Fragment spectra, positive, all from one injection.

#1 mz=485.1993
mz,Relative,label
485.1996,100,C21H34NaO11+ (precursor)
295.1154,37,C13H20NaO6+ loss of C8H14O5
299.1105,21,C12H20NaO7+ loss of C9H14O4
381.1525,18,C17H26NaO8+ loss of C4H8O3
209.0785,16,C9H14NaO4+
213.0735,14,C8H14NaO5+
195.0628,12,C8H12NaO4+
385.1479,7,C16H26NaO9+ loss of C5H8O2
281.0996,7,C12H18NaO6+
127.0370,1,C4H8NaO3+
312.2287,1,
Annotation: C21H34NaO11+; most likely C21H34O11 as [M+Na]+. No structure assigned. Class: Carboxylic acids and derivatives. Confidence 1.00. Retention time: 4.0 min.
Candidates for C21H34O11 [M+Na]+, with the chance of each: COC(=O)CC(C)OC(=O)CC(C)OC(=O)CC(C)OC(=O)CC(C)OC(=O)CC(C)O (in silico), p=0.23; something else, p=0.77

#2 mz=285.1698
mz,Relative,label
253.1437,100,C14H21O4+ loss of CH4O
123.0441,53,C7H7O2+ loss of C8H18O3
235.1331,30,C14H19O3+ loss of CH6O2
161.1326,24,C12H17+ loss of C3H8O5
189.1274,20,C13H17O+ loss of C2H8O4
207.1384,11,C13H19O2+ loss of C2H6O3
199.1120,8,C14H15O+ loss of CH10O4
171.1170,8,C13H15+ loss of C2H10O5
147.0807,8,C10H11O+ loss of C5H14O4
107.0857,5,C8H11+ loss of C7H14O5
217.1224,5,C14H17O2+ loss of CH8O3
119.0853,5,C9H11+ loss of C6H14O5
137.0601,5,C8H9O2+ loss of C7H16O3
109.1011,4,C8H13+ loss of C7H12O5
111.0438,4,C6H7O2+ loss of C9H18O3
95.0857,4,
121.0649,4,
97.0285,4,
133.1012,4,
93.0699,4,
81.0701,3,
135.0805,3,
Annotation: Composition C15H25O5+; not identified further. Confidence 1.00. Retention time: 4.0 min.

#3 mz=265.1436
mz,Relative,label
229.1226,100,C15H17O2+ loss of 2 H2O
201.1275,60,C14H17O+ loss of CH2O2 + H2O
247.1331,33,C15H19O3+ loss of H2O
219.1381,29,C14H19O2+ loss of CH2O2
183.1170,20,C14H15+ loss of CH6O4
265.1436,16,C15H21O4+ (precursor)
137.0599,12,C8H9O2+ loss of C7H12O2
173.1327,11,C13H17+ loss of C2H4O4
211.1119,9,C15H15O+ loss of 3 H2O
191.1433,9,C13H19O+ loss of C2H2O3
163.0756,9,C10H11O2+ loss of C5H10O2
159.1169,8,C12H15+ loss of C3H6O4
135.0804,7,C9H11O+ loss of C6H10O3
173.0962,6,C12H13O+ loss of C3H8O3
185.1321,5,C14H17+ loss of CH4O4
121.1013,5,C9H13+ loss of C6H8O4
187.1118,5,C13H15O+ loss of C2H6O3
95.0855,5,C7H11+ loss of C8H10O4
107.0857,4,C8H11+ loss of C7H10O4
145.1009,4,
123.0804,4,
147.0803,3,
Annotation: Composition C15H21O4+; not identified further. Class: Prenol lipids. Confidence 1.00. Retention time: 4.0 min.

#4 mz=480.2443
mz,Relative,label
155.0704,100,C8H11O3+
87.0443,38,C4H7O2+
173.0811,32,C8H13O4+
205.1076,28,C9H17O5+
259.1180,24,C12H19O6+
291.1439,22,C13H23O7+ loss of C8H15NO4
119.0704,22,C5H11O3+
101.0596,20,C5H9O2+
241.1076,9,C12H17O5+
187.0966,6,C9H15O4+
191.0918,5,C8H15O5+
186.0157,5,
253.7354,4,
Annotation: C21H38NO11+; most likely C21H34O11 as [M+NH4]+. No structure assigned. Confidence 0.99. Retention time: 4.0 min.
Candidates for C21H34O11 [M+NH4]+, with the chance of each: COC(=O)CC(C)OC(=O)CC(C)OC(=O)CC(C)OC(=O)CC(C)OC(=O)CC(C)O (in silico), p=0.18; something else, p=0.82

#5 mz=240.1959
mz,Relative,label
130.1591,100,C8H20N+ loss of C6H6O2
111.0442,73,C6H7O2+ loss of C8H19N
128.1434,11,C8H18N+ loss of C6H8O2
240.1960,6,C14H26NO2+ (precursor)
Annotation: C14H26NO2+; most likely C14H25NO2 as [M+H]+. No structure assigned. Confidence 0.92. Retention time: 4.1 min.
Candidates for C14H25NO2 [M+H]+, with the chance of each: [5-[(octylamino)methyl]furan-2-yl]methanol, CCCCCCCCNCc1ccc(CO)o1, p=0.45; [5-[(dibutylamino)methyl]furan-2-yl]methanol, CCCCN(CCCC)Cc1ccc(CO)o1, p=0.24; [5-[[bis(2-methylpropyl)amino]methyl]furan-2-yl]methanol, CC(C)CN(Cc1ccc(CO)o1)CC(C)C, p=0.04; something else, p=0.27

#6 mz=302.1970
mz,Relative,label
90.0551,100,C3H8NO2+
149.1326,35,C11H17+ loss of C4H11NO5
95.0856,24,C7H11+
81.0701,22,C6H9+
302.1986,19,C15H28NO5+ (precursor)
109.1013,19,C8H13+ loss of C7H15NO5
93.0700,18,C7H9+
173.1176,16,C9H17O3+ loss of C6H11NO2
270.1701,14,C14H24NO4+ loss of CH4O
88.0393,14,C3H6NO2+
177.1276,13,C12H17O+ loss of C3H11NO4
107.0856,12,C8H11+ loss of C7H17NO5
242.1747,12,C13H24NO3+ loss of C2H4O2
249.1852,10,
83.0858,10,C6H11+
167.1428,9,C11H19O+ loss of C4H9NO4
206.1542,9,C13H20NO+ loss of C2H8O4
266.1757,9,C15H24NO3+ loss of 2 H2O
267.1947,8,
155.1067,7,C9H15O2+ loss of C6H13NO3
121.1012,7,C9H13+ loss of C6H15NO5
107.0494,6,C7H7O+ loss of C8H21NO4
Annotation: C15H28NO5+; most likely C15H27NO5 as [M+H]+. No structure assigned. Confidence 0.83. Retention time: 4.1 min.

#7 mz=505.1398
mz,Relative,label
444.1108,100,C28H16N2O4+•
459.1345,86,C29H19N2O4+ loss of CH2O2
487.1292,86,C30H19N2O5+ loss of H2O
274.0865,78,C18H12NO2+
427.1080,39,C28H15N2O3+ loss of C2H6O3
399.1132,25,C27H15N2O2+ loss of C3H6O4
428.1155,24,C28H16N2O3+•
416.1161,22,C27H16N2O3+•
445.1175,19,C28H17N2O4+ loss of C2H4O2
455.1032,19,C29H15N2O4+ loss of CH6O2
431.1408,14,C28H19N2O3+ loss of C2H2O3
246.0916,11,C17H12NO+
505.1413,9,C30H21N2O6+ (precursor)
417.1245,9,C27H17N2O3+ loss of C3H4O3
443.1002,9,
202.0499,9,C11H8NO3+
401.1282,7,C27H17N2O2+ loss of C3H4O4
400.1206,7,
415.1066,7,
371.1180,7,C26H15N2O+ loss of C4H6O5
144.0445,6,C9H6NO+
389.1304,5,
Annotation: C30H21N2O6+; most likely C30H20N2O6 as [M+H]+. No structure assigned. Confidence 0.80. Retention time: 4.1 min.

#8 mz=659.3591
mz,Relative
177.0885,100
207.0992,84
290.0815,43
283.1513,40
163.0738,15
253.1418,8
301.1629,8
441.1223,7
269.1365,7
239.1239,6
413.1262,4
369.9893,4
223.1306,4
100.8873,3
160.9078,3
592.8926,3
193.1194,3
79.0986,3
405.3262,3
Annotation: Unassigned. Retention time: 4.1 min.

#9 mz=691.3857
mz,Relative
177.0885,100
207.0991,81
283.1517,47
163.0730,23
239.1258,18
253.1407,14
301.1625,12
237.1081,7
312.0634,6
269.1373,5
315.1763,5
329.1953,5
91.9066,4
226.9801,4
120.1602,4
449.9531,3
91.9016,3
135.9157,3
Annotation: No confident match or formula. Retention time: 4.1 min.

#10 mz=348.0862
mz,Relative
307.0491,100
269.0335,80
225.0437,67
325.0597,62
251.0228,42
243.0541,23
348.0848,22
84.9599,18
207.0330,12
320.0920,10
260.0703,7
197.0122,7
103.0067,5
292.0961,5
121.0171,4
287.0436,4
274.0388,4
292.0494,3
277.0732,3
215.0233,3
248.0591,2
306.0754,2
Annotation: Not annotated. Retention time: 4.1 min.

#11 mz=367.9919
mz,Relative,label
367.9921,100,C18H11BrNO3+ (precursor)
261.0786,16,C17H11NO2+•
233.0837,11,C16H11NO+•
168.0445,8,C11H6NO+ loss of C7H5BrO2
289.0734,5,C18H11NO3+•
349.9811,5,C18H9BrNO2+ loss of H2O
339.9970,5,C17H11BrNO2+ loss of CO
288.0655,4,C18H10NO3+ loss of HBr
198.9389,3,C7H4BrO2+ loss of C11H7NO
260.0706,3,C17H10NO2+ loss of CHBrO
312.0023,2,C16H11BrNO+ loss of C2O2
232.0759,1,C16H10NO+ loss of C2HBrO2
321.9860,1,C17H9BrNO+ loss of CH2O2
204.0814,1,C15H10N+ loss of C3HBrO3
144.0445,1,C9H6NO+
149.0237,1,C8H5O3+
205.0891,1,
Annotation: C18H11BrNO3+; most likely C18H10BrNO3 as [M+H]+. No structure assigned. Confidence 1.00. Retention time: 4.1 min.
Candidates for C18H10BrNO3 [M+H]+, with the chance of each: 3-[(6-bromo-4-oxochromen-3-yl)methylidene]-1H-indol-2-one, O=C1Nc2ccccc2C1=Cc1coc2ccc(Br)cc2c1=O, p=0.18; 5-bromo-2-(3-hydroxyquinolin-2-yl)indene-1,3-dione, O=C1c2ccc(Br)cc2C(=O)C1c1nc2ccccc2cc1O, p=0.12; C.I. Disperse Yellow 64, O=C1c2ccccc2C(=O)C1c1nc2ccccc2c(Br)c1O, p=0.03; something else, p=0.67

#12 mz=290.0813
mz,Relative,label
290.0813,100,C18H12NO3+ (precursor)
262.0863,11,C17H12NO2+ loss of CO
272.0707,8,C18H10NO2+ loss of H2O
168.0444,6,C11H6NO+ loss of C7H6O2
234.0914,5,C16H12NO+ loss of C2O2
242.2479,4,
121.0285,2,C7H5O2+ loss of C11H7NO
206.0965,2,C15H12N+ loss of C3O3
244.0758,2,C17H10NO+ loss of CH2O2
233.0836,1,
216.0807,1,C16H10N+ loss of C2H2O3
122.0812,1,
217.0886,1,
144.0443,1,C9H6NO+ loss of C9H6O2
88.0757,1,
107.0489,1,
Annotation: Composition C18H12NO3+; not identified further. Confidence 1.00. Retention time: 4.1 min.

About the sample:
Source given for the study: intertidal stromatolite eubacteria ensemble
Instrument: Q Exactive
Preparation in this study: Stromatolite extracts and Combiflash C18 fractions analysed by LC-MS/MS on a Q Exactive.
Setting: intertidal pool
Data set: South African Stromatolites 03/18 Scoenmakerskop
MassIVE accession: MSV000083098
